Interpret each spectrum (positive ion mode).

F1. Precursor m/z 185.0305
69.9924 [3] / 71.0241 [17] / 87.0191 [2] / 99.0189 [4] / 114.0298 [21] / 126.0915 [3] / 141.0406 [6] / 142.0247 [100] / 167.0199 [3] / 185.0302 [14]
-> Ion C5H5N4O4+, likely [M+H]+ of C5H4N4O4; structure open. Confidence 0.98. tR 166 s.
Candidates for C5H4N4O4 [M+H]+, with the chance of each: 5-Hydroxyisourate, O=C1N=C(O)C2(O)NC(O)=NC2=N1 (36%) | 1,3,6,8-Tetraazaspiro[4.4]nonane-2,4,7,9-tetrone, O=C1NC(=O)C2(N1)NC(=O)NC2=O (22%) | 4-hydroxy-3,9-dihydropurine-2,6,8-trione, O=C1N=C2C(=O)NC(=O)NC2(O)N1 (10%) | O=C1NC(=O)C23NC(=O)NC2(N1)O3 (7%) | 8,8-dihydroxy-3H-purine-2,6-dione, O=c1[nH]c(=O)c2c([nH]1)=NC(O)(O)N=2 (7%) | other (18%)

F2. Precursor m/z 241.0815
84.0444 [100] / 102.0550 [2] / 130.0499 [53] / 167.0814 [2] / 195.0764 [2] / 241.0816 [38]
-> Ion formula C10H13N2O5+; adduct and structure open. Class: Carboxylic acids and derivatives. Confidence 0.99. tR 169 s.

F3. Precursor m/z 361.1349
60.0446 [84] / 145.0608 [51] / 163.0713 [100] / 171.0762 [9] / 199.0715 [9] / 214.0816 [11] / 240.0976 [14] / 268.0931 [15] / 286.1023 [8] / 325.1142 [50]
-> Ion C13H21N4O8+, likely [M+H]+ of C13H20N4O8; structure open. Confidence 0.91. tR 169 s.
Candidates, with the chance of each: O=C(O)CNC(=O)C(CO)NC(=O)C(CO)NC(=O)C1CCC(=O)N1 as [M+H]+ (in silico) (21%) | NC(CCC(=O)O)C(=O)NC(CO)C(=O)NC(CO)C(=O)NCC(=O)O as [M+H-H2O]+ (in silico) (3%) | other (76%)

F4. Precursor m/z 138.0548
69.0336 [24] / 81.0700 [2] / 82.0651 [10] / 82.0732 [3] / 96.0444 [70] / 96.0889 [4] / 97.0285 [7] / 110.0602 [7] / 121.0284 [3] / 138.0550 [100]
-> Ion formula C7H8NO2+; adduct and structure open. Possibly formed in the source. Confidence 1.00. tR 169 s.

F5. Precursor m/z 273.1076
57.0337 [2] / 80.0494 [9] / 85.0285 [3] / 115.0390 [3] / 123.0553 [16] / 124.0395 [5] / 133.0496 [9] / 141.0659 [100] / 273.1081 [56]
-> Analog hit: 5-Methoxyuridine | COc1cn(C2OC(CO)C(O)C2O)c(=O)[nH]c1=O | [M+H]+ | delta -1.9793 | +CH2 -O. Formula C11H16N2O6, [M+H]+. The link is tentative. tR 170 s.

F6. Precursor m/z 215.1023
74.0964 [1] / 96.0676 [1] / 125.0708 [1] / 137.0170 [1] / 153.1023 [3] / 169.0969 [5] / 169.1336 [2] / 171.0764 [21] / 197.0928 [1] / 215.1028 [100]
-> Ion C9H15N2O4+, likely [M+H]+ of C9H14N2O4; structure open. Confidence 0.84. tR 171 s.
Candidates for C9H14N2O4 [M+H]+, with the chance of each: CC(O)C(O)(Cc1cncn1C)C(=O)O (in silico) (12%) | other (88%)

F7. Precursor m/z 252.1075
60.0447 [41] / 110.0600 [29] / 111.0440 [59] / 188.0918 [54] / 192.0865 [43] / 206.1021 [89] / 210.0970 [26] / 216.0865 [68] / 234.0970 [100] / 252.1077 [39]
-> Ion C9H18NO7+, likely [M+H]+ of C9H17NO7; structure open. Confidence 0.99. tR 172 s.

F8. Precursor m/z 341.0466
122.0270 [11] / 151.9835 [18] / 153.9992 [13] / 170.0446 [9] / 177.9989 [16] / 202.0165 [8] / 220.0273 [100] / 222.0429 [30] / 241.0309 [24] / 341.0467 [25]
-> Ion C10H17N2O7S2+, likely [M+H]+ of C10H16N2O7S2; structure open. Class: Carboxylic acids and derivatives. Confidence 1.00. tR 172 s.
Candidates for C10H16N2O7S2 [M+H]+, with the chance of each: NC(CSSCC(NC(=O)CCC(=O)O)C(=O)O)C(=O)O (in silico) (20%) | other (80%)

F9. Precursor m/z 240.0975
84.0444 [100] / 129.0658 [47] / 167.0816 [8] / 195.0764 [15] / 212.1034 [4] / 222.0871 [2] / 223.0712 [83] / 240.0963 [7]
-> Ion formula C10H14N3O4+; adduct and structure open. Confidence 0.99. tR 172 s.

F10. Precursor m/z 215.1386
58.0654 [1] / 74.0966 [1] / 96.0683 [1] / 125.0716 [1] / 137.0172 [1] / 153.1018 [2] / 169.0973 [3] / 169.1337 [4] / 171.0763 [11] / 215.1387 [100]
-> Ion C10H19N2O3+, likely [M+H]+ of C10H18N2O3; structure open. Confidence 0.70. tR 173 s.

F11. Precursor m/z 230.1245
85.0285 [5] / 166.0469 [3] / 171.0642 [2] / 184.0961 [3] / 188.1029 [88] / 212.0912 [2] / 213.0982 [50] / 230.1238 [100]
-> Ion formula C8H16N5O3+; adduct and structure open. Confidence 0.95. tR 173 s.

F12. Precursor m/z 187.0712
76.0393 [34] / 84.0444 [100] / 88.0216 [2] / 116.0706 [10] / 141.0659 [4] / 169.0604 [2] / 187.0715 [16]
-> Ion formula C7H11N2O4+; adduct and structure open. Confidence 1.00. tR 174 s.
Candidates, with the chance of each: NC(CCC(=O)O)C(=O)NCC(=O)O as [M+H-H2O]+ (28%) | Pyroglutamylglycine, O=C(O)CNC(=O)C1CCC(O)=N1 as [M+H]+ (19%) | other (53%)

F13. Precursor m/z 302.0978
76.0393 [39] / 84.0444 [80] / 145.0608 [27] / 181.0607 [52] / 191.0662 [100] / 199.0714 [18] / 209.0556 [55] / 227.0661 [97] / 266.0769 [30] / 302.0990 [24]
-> Ion C11H16N3O7+, likely [M+H]+ of C11H15N3O7; structure open. Confidence 0.83. tR 174 s.
Candidates, with the chance of each: Glutamyl-aspartyl-glycine, NC(CCC(=O)O)C(=O)NC(CC(=O)O)C(=O)NCC(=O)O as [M+H-H2O]+ (13%) | O=C(O)CNC(=O)C(CC(=O)O)NC(=O)C1CCC(=O)N1 as [M+H]+ (in silico) (6%) | other (81%)

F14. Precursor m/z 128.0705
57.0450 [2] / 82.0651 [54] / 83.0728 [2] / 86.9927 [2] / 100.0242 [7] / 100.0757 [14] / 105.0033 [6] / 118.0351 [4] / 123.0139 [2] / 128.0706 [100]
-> Ion formula C6H10NO2+; adduct and structure open. Confidence 1.00. tR 175 s.

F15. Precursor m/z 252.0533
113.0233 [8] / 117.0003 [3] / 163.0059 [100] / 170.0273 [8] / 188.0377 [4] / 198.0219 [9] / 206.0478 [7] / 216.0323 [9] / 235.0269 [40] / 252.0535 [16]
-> Ion formula C8H14NO6S+; adduct and structure open. Class: Carboxylic acids and derivatives. Confidence 1.00. tR 176 s.

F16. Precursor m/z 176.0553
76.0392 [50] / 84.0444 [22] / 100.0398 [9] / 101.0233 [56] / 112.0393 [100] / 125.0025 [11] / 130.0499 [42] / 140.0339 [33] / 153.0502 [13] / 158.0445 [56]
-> Ion formula C6H10NO5+; adduct and structure open. Class: Carboxylic acids and derivatives. Confidence 1.00. tR 177 s.

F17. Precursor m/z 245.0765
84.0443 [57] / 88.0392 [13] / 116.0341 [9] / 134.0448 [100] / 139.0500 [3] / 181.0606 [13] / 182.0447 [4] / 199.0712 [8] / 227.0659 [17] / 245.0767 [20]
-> Ion formula C9H13N2O6+; adduct and structure open. Confidence 1.00. tR 177 s.

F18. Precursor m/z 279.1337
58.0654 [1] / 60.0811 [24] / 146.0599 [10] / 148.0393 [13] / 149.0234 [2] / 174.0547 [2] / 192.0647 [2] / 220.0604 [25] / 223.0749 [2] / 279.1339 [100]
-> Best ion formula, uncertain: C14H19N2O4+. Confidence 0.83. tR 180 s.

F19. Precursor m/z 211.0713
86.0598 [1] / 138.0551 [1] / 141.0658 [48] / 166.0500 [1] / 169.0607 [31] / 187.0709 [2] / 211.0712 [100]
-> Ion formula C9H11N2O4+; adduct and structure open. Confidence 0.99. tR 180 s.

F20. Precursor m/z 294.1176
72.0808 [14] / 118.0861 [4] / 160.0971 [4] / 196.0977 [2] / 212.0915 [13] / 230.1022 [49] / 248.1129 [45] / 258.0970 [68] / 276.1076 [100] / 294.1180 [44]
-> Ion C11H20NO8+, likely [M+H]+ of C11H19NO8; structure open. Confidence 0.99. tR 181 s.
Candidates for C11H19NO8 [M+H]+, with the chance of each: CC(C)C(NC(=O)C1OC(O)C(O)C(O)C1O)C(=O)O (in silico) (22%) | other (78%)

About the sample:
Sample origin: Homo sapiens
This injection: method: LC-MS/MS positive, data-dependent MS2 setting IE0; material: meconium
Study: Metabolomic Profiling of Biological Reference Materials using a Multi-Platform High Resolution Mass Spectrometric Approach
Keywords: Metabolomics, Biofluid
